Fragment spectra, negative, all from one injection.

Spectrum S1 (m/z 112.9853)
44.9981,999(CHO2- (CHNaO2 lost)) 68.9956,153(CH2NaO2- (CO2 lost)) 85.0293,34 95.9522,130 97.9313,47 112.9854,78(C2H2NaO4- precursor)
ID: The ion is C2H2NaO4-. This ion alone may not settle the call. Eluted at 6.7 min. Energy setting: 30.

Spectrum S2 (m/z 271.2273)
110.9911,6 123.0996,6 225.2217,251(C15H29O- (CH2O2 lost)) 225.2501,9 271.2272,999(C16H31O3- precursor)
ID: The ion is C16H31O3-. Class: Fatty Acyls. Eluted at 6.7 min. Energy setting: 30.

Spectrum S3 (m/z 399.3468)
56.9982,8(C2HO2-) 72.0648,6 72.9929,12(C2HO3-) 75.0086,151(C2H3O3-) 124.0070,8 353.3417,15(C23H45O2- (CH2O2 lost)) 399.3465,999(C24H47O4- precursor)
ID: Best ion formula, uncertain: C24H47O4-. Eluted at 6.7 min. Energy setting: 30.

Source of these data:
Source: Mus musculus
MS platform: Thermo Orbitrap Exploris 120
Sample: dose: 0 mg/kg; time: 8 weeks; extract: 80% methanol-water; material: ileal contents; treatment: saline control (gavage); strain: C57BL/6J
Title: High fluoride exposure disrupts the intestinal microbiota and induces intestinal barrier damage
